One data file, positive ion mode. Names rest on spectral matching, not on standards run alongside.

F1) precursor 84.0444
53.0026 -> 1 / 55.0546 -> 2 / 56.0498 -> 42 [C3H6N+] / 56.9651 -> 1 / 57.0701 -> 1 / 67.0544 -> 2 / 69.0574 -> 1 / 84.0444 -> 100 [C4H6NO+ (precursor)]
Assignment: Ion formula C4H6NO+; adduct and structure open. May be an in-source fragment. Observed at 1.3 min.

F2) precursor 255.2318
55.0546 -> 80 [C4H7+] / 57.0702 -> 91 [C4H9+] / 67.0544 -> 43 [C5H7+] / 69.0700 -> 100 [C5H9+] / 71.0856 -> 43 [C5H11+] / 79.0541 -> 32 [C6H7+] / 81.0699 -> 82 [C6H9+] / 83.0856 -> 77 [C6H11+] / 93.0700 -> 54 [C7H9+] / 95.0856 -> 66 [C7H11+] / 97.0647 -> 34 [C6H9O+] / 97.1014 -> 41 [C7H13+] / 107.0854 -> 45 [C8H11+] / 109.1010 -> 36 [C8H13+] / 121.1010 -> 37 [C9H13+] / 135.1167 -> 39 [C10H15+] / 149.1327 -> 36 / 219.2104 -> 47 [C16H27+]
Assignment: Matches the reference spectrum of 16-hydroxypalmitic acid. Formula C16H32O3, ion [M+H-H2O]+, structure OC(=O)CCCCCCCCCCCCCCCO. Lipid shorthand: FA 16:0;O. Chain isomers are possible. Belongs to Lipids and lipid-like molecules > Fatty Acyls. Observed at 1.5 min.

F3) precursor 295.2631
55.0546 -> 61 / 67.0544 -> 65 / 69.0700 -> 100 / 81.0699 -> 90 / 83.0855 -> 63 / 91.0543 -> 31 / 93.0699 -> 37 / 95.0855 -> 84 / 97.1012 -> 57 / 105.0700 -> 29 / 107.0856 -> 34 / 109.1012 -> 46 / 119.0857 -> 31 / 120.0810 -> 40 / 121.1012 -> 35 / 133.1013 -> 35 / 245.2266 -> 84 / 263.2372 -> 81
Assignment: Unassigned. Observed at 1.6 min.

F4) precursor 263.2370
57.0702 -> 17 [C4H9+] / 67.0544 -> 55 [C5H7+] / 69.0700 -> 19 [C5H9+] / 70.0652 -> 28 / 79.0544 -> 17 [C6H7+] / 81.0699 -> 73 [C6H9+] / 91.0542 -> 22 [C7H7+] / 93.0699 -> 22 [C7H9+] / 95.0855 -> 61 [C7H11+] / 105.0698 -> 18 [C8H9+] / 107.0854 -> 15 [C8H11+] / 109.1012 -> 37 [C8H13+] / 119.0856 -> 19 [C9H11+] / 121.1012 -> 21 [C9H13+] / 123.1169 -> 15 [C9H15+] / 133.1008 -> 21 [C10H13+] / 245.2263 -> 59 [C18H29+] / 263.2368 -> 100 [C18H31O+ (precursor)]
Assignment: Level 4: C18H31O+. Observed at 1.4 min.

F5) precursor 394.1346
60.0446 -> 25 [C2H6NO+] / 70.0653 -> 44 [C4H8N+] / 72.0808 -> 15 [C4H10N+] / 81.0336 -> 13 [C5H5O+] / 84.0443 -> 14 [C4H6NO+] / 86.0965 -> 14 [C5H12N+] / 136.0401 -> 13 [C7H6NO2+] / 140.0019 -> 12 / 150.0551 -> 15 [C8H8NO2+] / 151.0390 -> 56 [C8H7O3+] / 178.0500 -> 33 [C9H8NO3+] / 179.0341 -> 81 [C9H7O4+] / 182.0451 -> 13 [C8H8NO4+] / 196.0606 -> 46 [C9H10NO4+] / 200.0229 -> 14 / 238.0701 -> 13 / 316.1019 -> 100 [C13H18NO8+] / 376.1233 -> 33 [C15H22NO10+]
Assignment: Ion formula C15H24NO11+; adduct and structure open. Observed at 1.5 min.

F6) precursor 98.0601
53.0390 -> 5 [C4H5+] / 55.0182 -> 4 [C3H3O+] / 55.0546 -> 12 [C4H7+] / 56.0498 -> 15 [C3H6N+] / 56.9425 -> 3 / 56.9651 -> 59 / 57.0338 -> 19 [C3H5O+] / 68.0495 -> 4 [C4H6N+] / 70.0288 -> 11 [C3H4NO+] / 70.0652 -> 70 [C4H8N+] / 72.9372 -> 5 / 75.0099 -> 4 / 77.9989 -> 11 / 80.0495 -> 8 [C5H6N+] / 81.0335 -> 4 [C5H5O+] / 87.0041 -> 23 / 90.9477 -> 4 / 98.0601 -> 100 [C5H8NO+ (precursor)]
Assignment: Ion formula C5H8NO+; adduct and structure open. May be an in-source fragment. Observed at 1.5 min.

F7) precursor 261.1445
56.0498 -> 2 [C3H6N+] / 69.0699 -> 4 / 70.0653 -> 4 / 81.0700 -> 2 / 84.0444 -> 62 [C4H6NO+] / 86.0964 -> 100 [C5H12N+] / 120.0803 -> 4 / 130.0500 -> 11 [C5H8NO3+] / 131.0019 -> 3 / 132.1020 -> 57 [C6H14NO2+] / 136.0761 -> 2 / 142.0499 -> 3 [C6H8NO3+] / 149.0122 -> 2 / 152.1071 -> 2 [C9H14NO+] / 170.1178 -> 2 [C9H16NO2+] / 198.1127 -> 12 [C10H16NO3+] / 244.1180 -> 13 [C11H18NO5+] / 261.1456 -> 25 [C11H21N2O5+ (precursor)]
Assignment: C11H20N2O5, seen as [M+H]+. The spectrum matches gamma-Glutamylleucine, CC(C)CC(NC(=O)CCC(N)C(=O)O)C(=O)O (MSI level 2). Stereochemistry is not determined. Class: Carboxylic acids and derivatives. Observed at 1.5 min.

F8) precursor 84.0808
53.0025 -> 1 / 55.0546 -> 2 [C4H7+] / 56.0498 -> 48 [C3H6N+] / 56.9651 -> 1 / 57.0702 -> 1 / 67.0544 -> 2 [C5H7+] / 69.0574 -> 1 / 84.0808 -> 100 [C5H10N+ (precursor)]
Assignment: Ion formula C5H10N+; adduct and structure open. Observed at 1.5 min.

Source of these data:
Source: Mus musculus
Instrument: Q Exactive
Preparation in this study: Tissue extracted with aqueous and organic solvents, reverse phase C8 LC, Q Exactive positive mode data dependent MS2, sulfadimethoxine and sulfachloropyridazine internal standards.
Distance from anus: 10 cm
Method: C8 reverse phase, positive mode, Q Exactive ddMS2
Material: small intestine tissue
Health: healthy
Treatment: uninfected control
Setting: ileum
Time: 89 days post infection
Title: Mice GIMap Small-Intestine Positive
